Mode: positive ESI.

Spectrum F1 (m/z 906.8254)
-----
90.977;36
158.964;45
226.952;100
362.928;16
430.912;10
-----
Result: No confident match or formula. Elutes at 4.0 min.

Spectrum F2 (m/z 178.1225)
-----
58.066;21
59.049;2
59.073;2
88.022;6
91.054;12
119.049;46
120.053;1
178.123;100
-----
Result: Main product ions: 119.049 C8H7O+, 91.054 C7H7+, 58.066 C3H8N+. Composition C11H16NO+; not identified further. Class: Benzene and substituted derivatives. Elutes at 3.6 min.
Candidates for C11H16NO [M]+, with the chance of each: 34% (3-formylphenyl)methyl-trimethylazanium, C[N+](C)(C)Cc1cccc(C=O)c1; 27% (2-formylphenyl)methyl-trimethylazanium, C[N+](C)(C)Cc1ccccc1C=O; 16% trimethyl(phenacyl)azanium, C[N+](C)(C)CC(=O)c1ccccc1; 4% (4-formylphenyl)methyl-trimethylazanium, C[N+](C)(C)Cc1ccc(C=O)cc1; 19% none of these

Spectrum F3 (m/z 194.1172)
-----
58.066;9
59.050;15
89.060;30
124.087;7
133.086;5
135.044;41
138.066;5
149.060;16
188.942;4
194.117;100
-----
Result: Peaks explained: 149.060 C9H9O2+, 135.044 C8H7O2+, 59.050 C3H7O+, 58.066 C3H8N+. Composition C11H16NO2+; not identified further. Elutes at 3.7 min.
Candidates, with the chance of each: 22% (3-carboxyphenyl)methyl-trimethylazanium, C[N+](C)(C)Cc1cccc(C(=O)O)c1 as [M]+; 17% (4-carboxyphenyl)methyl-trimethylazanium, C[N+](C)(C)Cc1ccc(C(=O)O)cc1 as [M]+; 11% 1,3-Benzodioxolylbutanamine, CCC(N)Cc1ccc2c(c1)OCO2 as [M+H]+; 3% C[N+](C)(C)CC(=O)c1ccc(O)cc1 as [M]+ (in silico); 47% none of these

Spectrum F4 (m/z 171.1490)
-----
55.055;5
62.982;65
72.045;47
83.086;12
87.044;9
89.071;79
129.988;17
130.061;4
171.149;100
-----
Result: Fragment formulas: 89.071 C3H9N2O+, 83.086 C6H11+, 72.045 C3H6NO+, 55.055 C4H7+. Ion C9H19N2O+, likely [M+H]+ of C9H18N2O; structure open. Elutes at 3.7 min.
Candidates for C9H18N2O [M+H]+, with the chance of each: 16% 3-Cyclohexyl-1,1-dimethylurea, CN(C)C(=O)NC1CCCCC1; 84% none of these

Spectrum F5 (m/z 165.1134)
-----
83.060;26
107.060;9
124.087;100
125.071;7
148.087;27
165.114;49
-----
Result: Assigned ions: 148.087 C8H10N3+, 124.087 C6H10N3+, 107.060 C6H7N2+, 83.060 C4H7N2+. Composition C8H13N4+; not identified further. Elutes at 3.6 min.

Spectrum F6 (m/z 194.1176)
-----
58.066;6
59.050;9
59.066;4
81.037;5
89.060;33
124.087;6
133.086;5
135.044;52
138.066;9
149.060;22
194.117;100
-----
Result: Main product ions: 149.060 C9H9O2+, 135.044 C8H7O2+, 59.050 C3H7O+, 58.066 C3H8N+. Composition C11H16NO2+; not identified further. Elutes at 3.9 min.
Candidates, with the chance of each: 22% (3-carboxyphenyl)methyl-trimethylazanium, C[N+](C)(C)Cc1cccc(C(=O)O)c1 as [M]+; 17% (4-carboxyphenyl)methyl-trimethylazanium, C[N+](C)(C)Cc1ccc(C(=O)O)cc1 as [M]+; 11% 1,3-Benzodioxolylbutanamine, CCC(N)Cc1ccc2c(c1)OCO2 as [M+H]+; 3% C[N+](C)(C)CC(=O)c1ccc(O)cc1 as [M]+ (in silico); 47% none of these

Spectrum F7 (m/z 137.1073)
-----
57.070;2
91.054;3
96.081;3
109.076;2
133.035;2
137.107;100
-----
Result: Fragments: 96.081 C6H10N+, 91.054 C7H7+. Composition C8H13N2+; not identified further. Elutes at 3.3 min.

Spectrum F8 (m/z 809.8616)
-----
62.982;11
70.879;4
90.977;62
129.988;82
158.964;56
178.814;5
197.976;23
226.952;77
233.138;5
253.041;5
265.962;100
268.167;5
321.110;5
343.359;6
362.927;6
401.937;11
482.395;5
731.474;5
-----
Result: No annotation. Elutes at 3.3 min.

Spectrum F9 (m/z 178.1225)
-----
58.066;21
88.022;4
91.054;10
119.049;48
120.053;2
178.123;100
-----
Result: Fragment formulas: 119.049 C8H7O+, 58.066 C3H8N+. Composition C11H16NO+; not identified further. Elutes at 3.4 min.
Candidates for C11H16NO [M]+, with the chance of each: 34% (3-formylphenyl)methyl-trimethylazanium, C[N+](C)(C)Cc1cccc(C=O)c1; 27% (2-formylphenyl)methyl-trimethylazanium, C[N+](C)(C)Cc1ccccc1C=O; 16% trimethyl(phenacyl)azanium, C[N+](C)(C)CC(=O)c1ccccc1; 4% (4-formylphenyl)methyl-trimethylazanium, C[N+](C)(C)Cc1ccc(C=O)cc1; 19% none of these

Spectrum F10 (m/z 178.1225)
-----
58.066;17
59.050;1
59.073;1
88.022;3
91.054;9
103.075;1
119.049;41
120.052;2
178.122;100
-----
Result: Fragment formulas: 119.049 C8H7O+, 58.066 C3H8N+. Composition C11H16NO+; not identified further. Class: Benzene and substituted derivatives. Elutes at 3.2 min.
Candidates for C11H16NO [M]+, with the chance of each: 34% (3-formylphenyl)methyl-trimethylazanium, C[N+](C)(C)Cc1cccc(C=O)c1; 27% (2-formylphenyl)methyl-trimethylazanium, C[N+](C)(C)Cc1ccccc1C=O; 16% trimethyl(phenacyl)azanium, C[N+](C)(C)CC(=O)c1ccccc1; 4% (4-formylphenyl)methyl-trimethylazanium, C[N+](C)(C)Cc1ccc(C=O)cc1; 19% none of these

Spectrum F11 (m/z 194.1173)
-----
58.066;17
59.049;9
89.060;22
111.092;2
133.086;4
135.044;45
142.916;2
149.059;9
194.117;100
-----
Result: Fragment formulas: 149.059 C9H9O2+, 135.044 C8H7O2+, 58.066 C3H8N+. Composition C11H16NO2+; not identified further. Elutes at 3.2 min.
Candidates for C11H16NO2 [M]+, with the chance of each: 38% (4-carboxyphenyl)methyl-trimethylazanium, C[N+](C)(C)Cc1ccc(C(=O)O)cc1; 62% none of these

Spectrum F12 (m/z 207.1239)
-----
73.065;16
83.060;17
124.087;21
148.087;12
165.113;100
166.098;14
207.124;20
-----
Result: Peaks explained: 166.098 C8H12N3O+, 165.113 C8H13N4+, 148.087 C8H10N3+, 124.087 C6H10N3+, 83.060 C4H7N2+, 73.065 C4H9O+. Composition C10H15N4O+; not identified further. Elutes at 4.0 min.

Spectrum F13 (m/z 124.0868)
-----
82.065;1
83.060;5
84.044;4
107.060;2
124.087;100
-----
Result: Composition C6H10N3+; not identified further. Class: Diazines. Elutes at 3.1 min.

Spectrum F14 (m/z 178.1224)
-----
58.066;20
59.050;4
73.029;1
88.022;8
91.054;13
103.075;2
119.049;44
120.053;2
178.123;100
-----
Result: Peaks explained: 119.049 C8H7O+, 91.054 C7H7+, 58.066 C3H8N+. Composition C11H16NO+; not identified further. Class: Benzene and substituted derivatives. Elutes at 3.9 min.
Candidates for C11H16NO [M]+, with the chance of each: 34% (3-formylphenyl)methyl-trimethylazanium, C[N+](C)(C)Cc1cccc(C=O)c1; 27% (2-formylphenyl)methyl-trimethylazanium, C[N+](C)(C)Cc1ccccc1C=O; 16% trimethyl(phenacyl)azanium, C[N+](C)(C)CC(=O)c1ccccc1; 4% (4-formylphenyl)methyl-trimethylazanium, C[N+](C)(C)Cc1ccc(C=O)cc1; 19% none of these

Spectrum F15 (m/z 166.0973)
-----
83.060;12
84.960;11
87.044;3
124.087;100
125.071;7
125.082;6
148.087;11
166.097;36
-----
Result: Fragments: 148.087 C8H10N3+, 125.071 C6H9N2O+, 124.087 C6H10N3+, 83.060 C4H7N2+. Ion C8H12N3O+, likely [M+H]+ of C8H11N3O; structure open. Elutes at 3.6 min.

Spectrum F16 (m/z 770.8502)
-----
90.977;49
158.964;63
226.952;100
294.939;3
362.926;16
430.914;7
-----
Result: No confident match or formula. Elutes at 3.4 min.

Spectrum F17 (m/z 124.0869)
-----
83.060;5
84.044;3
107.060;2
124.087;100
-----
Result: Peaks explained: 107.060 C6H7N2+, 83.060 C4H7N2+. Composition C6H10N3+; not identified further. Class: Diazines. Elutes at 3.3 min.

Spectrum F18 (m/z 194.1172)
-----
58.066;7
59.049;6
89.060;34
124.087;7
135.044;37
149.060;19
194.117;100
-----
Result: Assigned ions: 149.060 C9H9O2+, 135.044 C8H7O2+, 59.049 C3H7O+, 58.066 C3H8N+. Composition C11H16NO2+; not identified further. Elutes at 3.6 min.
Candidates, with the chance of each: 22% (3-carboxyphenyl)methyl-trimethylazanium, C[N+](C)(C)Cc1cccc(C(=O)O)c1 as [M]+; 17% (4-carboxyphenyl)methyl-trimethylazanium, C[N+](C)(C)Cc1ccc(C(=O)O)cc1 as [M]+; 11% 1,3-Benzodioxolylbutanamine, CCC(N)Cc1ccc2c(c1)OCO2 as [M+H]+; 3% C[N+](C)(C)CC(=O)c1ccc(O)cc1 as [M]+ (in silico); 47% none of these

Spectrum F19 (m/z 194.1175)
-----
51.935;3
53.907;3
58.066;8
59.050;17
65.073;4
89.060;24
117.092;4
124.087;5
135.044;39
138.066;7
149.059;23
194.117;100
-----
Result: Composition C11H16NO2+; not identified further. Elutes at 4.1 min.
Candidates for C11H15NO2 [M+H]+, with the chance of each: 32% 1,3-Benzodioxolylbutanamine, CCC(N)Cc1ccc2c(c1)OCO2; 4% 3,4-Methylenedioxyphentermine, CC(C)(N)Cc1ccc2c(c1)OCO2; 64% none of these

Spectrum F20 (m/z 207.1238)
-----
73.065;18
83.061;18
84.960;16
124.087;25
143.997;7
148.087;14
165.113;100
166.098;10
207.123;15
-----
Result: Assigned ions: 165.113 C8H13N4+, 124.087 C6H10N3+, 83.061 C4H7N2+, 73.065 C4H9O+. Composition C10H15N4O+; not identified further. Elutes at 3.5 min.

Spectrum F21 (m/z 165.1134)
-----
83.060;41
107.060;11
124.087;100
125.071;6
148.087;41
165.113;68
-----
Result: Assigned ions: 148.087 C8H10N3+, 124.087 C6H10N3+, 107.060 C6H7N2+, 83.060 C4H7N2+. Composition C8H13N4+; not identified further. Elutes at 3.5 min.

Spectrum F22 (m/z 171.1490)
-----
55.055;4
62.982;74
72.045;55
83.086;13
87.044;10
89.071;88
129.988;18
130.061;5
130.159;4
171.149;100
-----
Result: Peaks explained: 89.071 C3H9N2O+, 83.086 C6H11+, 72.045 C3H6NO+, 55.055 C4H7+. Ion C9H19N2O+, likely [M+H]+ of C9H18N2O; structure open. Elutes at 3.3 min.
Candidates for C9H18N2O [M+H]+, with the chance of each: 16% 3-Cyclohexyl-1,1-dimethylurea, CN(C)C(=O)NC1CCCCC1; 84% none of these

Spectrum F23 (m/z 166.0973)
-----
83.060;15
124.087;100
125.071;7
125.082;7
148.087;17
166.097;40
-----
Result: Ion C8H12N3O+, likely [M+H]+ of C8H11N3O; structure open. Elutes at 3.4 min.
Candidates for C8H11N3O [M+H]+, with the chance of each: 9% N-(2,5-dimethylpyrimidin-4-yl)acetamide, CC(=O)Nc1nc(C)ncc1C (in silico); 4% CC(=O)Nc1cnc(C)nc1C (in silico); 4% CC(=O)Nc1nc(C)cnc1C (in silico); 83% none of these

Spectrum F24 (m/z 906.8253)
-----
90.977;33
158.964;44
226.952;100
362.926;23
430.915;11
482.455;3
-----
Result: Not annotated. Elutes at 3.8 min.

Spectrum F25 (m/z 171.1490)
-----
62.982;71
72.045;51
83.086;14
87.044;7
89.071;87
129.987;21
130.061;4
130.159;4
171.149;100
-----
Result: Peaks explained: 89.071 C3H9N2O+, 83.086 C6H11+, 72.045 C3H6NO+. Ion C9H19N2O+, likely [M+H]+ of C9H18N2O; structure open. Elutes at 3.5 min.
Candidates for C9H18N2O [M+H]+, with the chance of each: 16% 3-Cyclohexyl-1,1-dimethylurea, CN(C)C(=O)NC1CCCCC1; 84% none of these

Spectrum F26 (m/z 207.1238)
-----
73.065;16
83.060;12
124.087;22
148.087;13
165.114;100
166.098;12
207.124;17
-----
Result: Assigned ions: 165.114 C8H13N4+, 148.087 C8H10N3+, 124.087 C6H10N3+, 73.065 C4H9O+. Composition C10H15N4O+; not identified further. Elutes at 3.8 min.

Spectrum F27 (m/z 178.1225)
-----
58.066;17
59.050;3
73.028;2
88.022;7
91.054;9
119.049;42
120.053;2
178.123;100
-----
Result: Peaks explained: 119.049 C8H7O+, 91.054 C7H7+, 58.066 C3H8N+. Composition C11H16NO+; not identified further. Class: Benzene and substituted derivatives. Elutes at 3.8 min.
Candidates for C11H16NO [M]+, with the chance of each: 34% (3-formylphenyl)methyl-trimethylazanium, C[N+](C)(C)Cc1cccc(C=O)c1; 27% (2-formylphenyl)methyl-trimethylazanium, C[N+](C)(C)Cc1ccccc1C=O; 16% trimethyl(phenacyl)azanium, C[N+](C)(C)CC(=O)c1ccccc1; 4% (4-formylphenyl)methyl-trimethylazanium, C[N+](C)(C)Cc1ccc(C=O)cc1; 19% none of these

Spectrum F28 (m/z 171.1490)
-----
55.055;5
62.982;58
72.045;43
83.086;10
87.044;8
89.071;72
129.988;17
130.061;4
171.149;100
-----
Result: Peaks explained: 89.071 C3H9N2O+, 83.086 C6H11+, 72.045 C3H6NO+, 55.055 C4H7+. Ion C9H19N2O+, likely [M+H]+ of C9H18N2O; structure open. Elutes at 3.8 min.
Candidates for C9H18N2O [M+H]+, with the chance of each: 16% 3-Cyclohexyl-1,1-dimethylurea, CN(C)C(=O)NC1CCCCC1; 84% none of these

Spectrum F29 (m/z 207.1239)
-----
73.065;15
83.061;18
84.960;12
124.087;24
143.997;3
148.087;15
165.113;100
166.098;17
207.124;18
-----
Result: Main product ions: 166.098 C8H12N3O+, 165.113 C8H13N4+, 148.087 C8H10N3+, 124.087 C6H10N3+, 83.061 C4H7N2+, 73.065 C4H9O+. Ion C10H15N4O+, likely [M+H]+ of C10H14N4O; structure open. Elutes at 3.1 min.

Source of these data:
Mass spectrometer: Q Exactive
Method: C18 RP UHPLC positive, Q Exactive
Run type: blank
Title: Neurogerm Core buffer-stored samples.
